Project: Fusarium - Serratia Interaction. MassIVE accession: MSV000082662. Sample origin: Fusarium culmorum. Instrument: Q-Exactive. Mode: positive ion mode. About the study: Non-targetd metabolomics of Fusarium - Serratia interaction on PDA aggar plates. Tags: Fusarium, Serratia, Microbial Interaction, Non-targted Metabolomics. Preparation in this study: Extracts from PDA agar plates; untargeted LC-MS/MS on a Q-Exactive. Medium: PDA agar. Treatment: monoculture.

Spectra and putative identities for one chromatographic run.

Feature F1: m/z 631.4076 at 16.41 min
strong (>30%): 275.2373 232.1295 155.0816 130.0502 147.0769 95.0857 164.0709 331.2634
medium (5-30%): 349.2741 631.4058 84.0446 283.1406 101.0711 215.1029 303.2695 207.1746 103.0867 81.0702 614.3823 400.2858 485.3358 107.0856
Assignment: Likely formula C34H54N4O7 ([M+H]+, ion C34H55N4O7+).
Structure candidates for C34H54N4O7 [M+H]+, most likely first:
- C=C1NC(=O)C(C)C(CCC(C)C(=O)C=CC(C)=CCCC(C)CCCC)OC(=O)C(CCC(N)=O)NC(=O)C(C)CNC1=O (in silico), p=13%
- other, p=87%

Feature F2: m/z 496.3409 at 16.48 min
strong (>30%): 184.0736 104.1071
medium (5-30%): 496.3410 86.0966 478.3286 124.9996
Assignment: Peaks explained: 184.0736 C5H15NO4P+, 104.1071 C5H14NO+. Fragments are those of a lysophosphatidylcholine. Mass fits LPC 16:0, C24H50NO7P, as [M+H]+.

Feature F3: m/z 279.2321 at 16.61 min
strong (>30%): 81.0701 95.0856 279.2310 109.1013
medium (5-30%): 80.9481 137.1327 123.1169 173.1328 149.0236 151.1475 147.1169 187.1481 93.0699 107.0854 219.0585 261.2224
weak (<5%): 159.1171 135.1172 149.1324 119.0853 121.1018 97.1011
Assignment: Ion formula C18H31O2+; adduct and structure open. Class: Fatty Acyls.

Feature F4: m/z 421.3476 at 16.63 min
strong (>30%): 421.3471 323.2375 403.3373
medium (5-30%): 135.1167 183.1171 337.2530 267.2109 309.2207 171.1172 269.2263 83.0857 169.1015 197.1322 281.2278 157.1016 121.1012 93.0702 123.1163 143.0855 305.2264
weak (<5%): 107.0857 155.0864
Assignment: Ion formula C30H45O+; adduct and structure open.

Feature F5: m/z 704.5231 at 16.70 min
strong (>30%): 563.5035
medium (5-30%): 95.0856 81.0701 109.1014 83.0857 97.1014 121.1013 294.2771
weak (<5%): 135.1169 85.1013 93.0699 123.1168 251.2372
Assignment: [M+H]+ of PE 33:1, C38H74NO8P (rule-based lipid annotation). Only the total of carbons and double bonds is known.

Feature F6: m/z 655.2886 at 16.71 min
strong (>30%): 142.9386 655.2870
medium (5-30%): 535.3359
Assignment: Unassigned.

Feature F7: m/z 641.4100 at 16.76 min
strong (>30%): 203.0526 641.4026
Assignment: Not annotated.

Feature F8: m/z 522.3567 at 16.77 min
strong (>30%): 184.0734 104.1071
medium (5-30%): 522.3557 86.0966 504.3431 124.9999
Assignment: Peaks explained: 184.0734 C5H15NO4P+, 104.1071 C5H14NO+. Lipid: LPC 18:1 (C26H52NO7P, [M+H]+).

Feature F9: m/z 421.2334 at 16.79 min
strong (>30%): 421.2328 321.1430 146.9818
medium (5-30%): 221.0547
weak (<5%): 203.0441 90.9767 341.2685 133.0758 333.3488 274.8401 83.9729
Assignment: Likely formula C18H39O7P ([M+Na]+, ion C18H39NaO7P+).
Structure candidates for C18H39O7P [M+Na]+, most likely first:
- Tri(butoxyethyl)phosphate, CCCCOCCOP(=O)(OCCOCCCC)OCCOCCCC, p=17%
- other, p=83%

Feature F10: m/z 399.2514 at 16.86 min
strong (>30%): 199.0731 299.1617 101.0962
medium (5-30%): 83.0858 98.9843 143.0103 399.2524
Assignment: C18H39O7P, seen as [M+H]+. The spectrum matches Tri(butoxyethyl)phosphate, CCCCOCCOP(=O)(OCCOCCCC)OCCOCCCC (MSI level 2).

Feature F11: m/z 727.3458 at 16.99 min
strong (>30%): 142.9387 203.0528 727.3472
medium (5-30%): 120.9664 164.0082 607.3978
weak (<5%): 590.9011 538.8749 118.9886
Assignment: Unassigned.

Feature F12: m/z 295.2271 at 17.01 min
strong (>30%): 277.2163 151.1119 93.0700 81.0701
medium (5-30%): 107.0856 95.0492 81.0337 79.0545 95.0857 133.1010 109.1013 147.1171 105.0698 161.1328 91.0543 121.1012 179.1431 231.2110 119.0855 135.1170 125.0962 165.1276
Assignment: Ion formula C18H31O3+; adduct and structure open.

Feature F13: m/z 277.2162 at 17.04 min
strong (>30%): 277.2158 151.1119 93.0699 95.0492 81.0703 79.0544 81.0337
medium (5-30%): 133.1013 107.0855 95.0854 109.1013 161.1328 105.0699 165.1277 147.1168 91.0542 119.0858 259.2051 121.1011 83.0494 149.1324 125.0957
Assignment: Assigned ions: 151.1119 C10H15O+, 95.0492 C6H7O+, 93.0699 C7H9+, 81.0703 C6H9+, 81.0337 C5H5O+, 79.0544 C6H7+. Ion formula C18H29O2+; adduct and structure open.

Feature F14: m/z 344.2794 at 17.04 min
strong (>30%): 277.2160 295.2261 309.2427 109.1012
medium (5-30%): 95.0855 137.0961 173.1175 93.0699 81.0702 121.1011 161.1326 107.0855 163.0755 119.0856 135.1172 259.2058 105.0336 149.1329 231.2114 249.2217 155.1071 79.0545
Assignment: Ion formula C19H38NO4+; adduct and structure open.

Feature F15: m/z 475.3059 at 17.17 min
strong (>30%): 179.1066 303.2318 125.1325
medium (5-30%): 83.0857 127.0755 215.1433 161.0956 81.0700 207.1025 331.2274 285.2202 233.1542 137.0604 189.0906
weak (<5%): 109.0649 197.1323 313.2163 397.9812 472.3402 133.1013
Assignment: Assigned ions: 303.2318 C20H31O2+, 179.1066 C11H15O2+, 125.1325 C9H17+, 83.0857 C6H11+. Ion formula C28H43O6+; adduct and structure open.

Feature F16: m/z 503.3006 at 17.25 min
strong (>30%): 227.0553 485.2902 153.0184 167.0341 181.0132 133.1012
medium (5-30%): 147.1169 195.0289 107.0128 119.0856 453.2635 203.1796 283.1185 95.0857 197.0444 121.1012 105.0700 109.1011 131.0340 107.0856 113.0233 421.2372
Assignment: Assigned ions: 485.2902 C29H41O6+, 227.0553 C10H11O6+, 181.0132 C8H5O5+, 167.0341 C8H7O4+, 153.0184 C7H5O4+, 133.1012 C10H13+. Ion formula C29H43O7+; adduct and structure open.

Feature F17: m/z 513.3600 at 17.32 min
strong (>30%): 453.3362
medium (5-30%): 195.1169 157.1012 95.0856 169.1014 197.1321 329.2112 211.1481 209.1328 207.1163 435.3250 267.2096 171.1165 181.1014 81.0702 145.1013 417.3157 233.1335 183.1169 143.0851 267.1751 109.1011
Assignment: Main product ions: 453.3362 C30H45O3+, 197.1321 C15H17+, 195.1169 C15H15+, 169.1014 C13H13+, 157.1012 C12H13+, 95.0856 C7H11+. Ion formula C32H49O5+; adduct and structure open.

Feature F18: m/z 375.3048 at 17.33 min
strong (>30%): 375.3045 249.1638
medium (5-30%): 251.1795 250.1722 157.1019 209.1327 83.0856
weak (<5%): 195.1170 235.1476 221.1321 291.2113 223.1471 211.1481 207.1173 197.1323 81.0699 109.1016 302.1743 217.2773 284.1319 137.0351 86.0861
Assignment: Ion formula C28H39+; adduct and structure open.

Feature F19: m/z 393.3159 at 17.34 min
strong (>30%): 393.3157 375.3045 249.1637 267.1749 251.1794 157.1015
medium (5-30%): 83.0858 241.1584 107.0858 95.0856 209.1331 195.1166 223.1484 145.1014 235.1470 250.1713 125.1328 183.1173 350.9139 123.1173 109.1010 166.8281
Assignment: Fragments: 375.3045 C28H39+, 267.1749 C19H23O+, 249.1637 C19H21+. Ion formula C28H41O+; adduct and structure open.

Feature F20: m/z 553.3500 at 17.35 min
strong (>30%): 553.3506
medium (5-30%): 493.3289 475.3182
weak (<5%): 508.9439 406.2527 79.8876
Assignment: Main product ions: 493.3289 C30H46NaO4+, 475.3182 C30H44NaO3+. Ion formula C32H50NaO6+; adduct and structure open.
Structure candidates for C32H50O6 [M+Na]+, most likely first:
- CC(=O)OC1CC2C(C)(C)C(O)CCC2(C)C2CCC34CC3(CCC4C3(C)CC(C4OC4(C)C)OC3O)C12, p=35%
- CC(=O)OC(CC(C)C1=C2CC(O)C3C4(C)CCC(=O)C(C)(C)C4CCC3(C)C2(C)CC1O)C1OC1(C)C, p=11%
- CC(=O)OC(CC(C)C12CCC3(C)C4(C)CCC5C(C)(C)C(=O)CCC5(C)C4C(O)CC13O2)C1OC1(C)C, p=10%
- other, p=44%

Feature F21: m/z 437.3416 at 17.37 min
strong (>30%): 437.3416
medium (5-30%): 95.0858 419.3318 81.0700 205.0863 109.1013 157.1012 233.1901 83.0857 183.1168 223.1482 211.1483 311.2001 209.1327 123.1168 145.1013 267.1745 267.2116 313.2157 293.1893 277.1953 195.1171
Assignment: Ion formula C30H45O2+; adduct and structure open.

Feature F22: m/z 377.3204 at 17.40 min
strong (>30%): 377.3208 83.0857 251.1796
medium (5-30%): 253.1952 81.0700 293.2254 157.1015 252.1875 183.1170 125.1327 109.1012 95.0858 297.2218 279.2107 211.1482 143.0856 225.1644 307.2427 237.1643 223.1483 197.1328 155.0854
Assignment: Ion formula C28H41+; adduct and structure open.
Structure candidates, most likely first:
- CC(C)C(C)C=CC(C)C1CCC2C3=CC=C4C=CCCC4(C)C3=CCC21C as [M+H]+, p=10%
- 1alpha-hydroxyvitamin D2, C=C1C(=CC=C2CCCC3(C)C2CCC3C(C)C=CC(C)C(C)C)CC(O)CC1O as [M+H-2H2O]+, p=3%
- other, p=87%

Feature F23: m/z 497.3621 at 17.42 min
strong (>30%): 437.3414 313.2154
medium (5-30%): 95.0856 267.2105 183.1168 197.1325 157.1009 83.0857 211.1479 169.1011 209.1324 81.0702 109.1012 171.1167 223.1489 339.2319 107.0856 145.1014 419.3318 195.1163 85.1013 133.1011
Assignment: Fragment formulas: 437.3414 C30H45O2+, 313.2154 C21H29O2+. Ion formula C32H49O4+; adduct and structure open.
Structure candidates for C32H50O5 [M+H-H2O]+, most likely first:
- Integracide B, C=C(CCC(C)C1CC=C2C3=C(C(O)C(OC(C)=O)C21C)C1(C)CC(O)C(O)C(C)(C)C1CC3)C(C)C, p=10%
- other, p=90%

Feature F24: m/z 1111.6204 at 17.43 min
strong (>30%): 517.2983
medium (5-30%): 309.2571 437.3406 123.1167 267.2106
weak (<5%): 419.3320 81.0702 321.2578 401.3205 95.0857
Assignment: No confident match or formula.

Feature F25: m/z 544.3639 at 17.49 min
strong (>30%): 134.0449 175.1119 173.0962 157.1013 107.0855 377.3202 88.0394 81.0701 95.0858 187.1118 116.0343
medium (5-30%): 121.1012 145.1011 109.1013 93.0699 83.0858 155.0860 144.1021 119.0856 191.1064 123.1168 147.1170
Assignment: Ion formula C32H50NO6+; adduct and structure open.
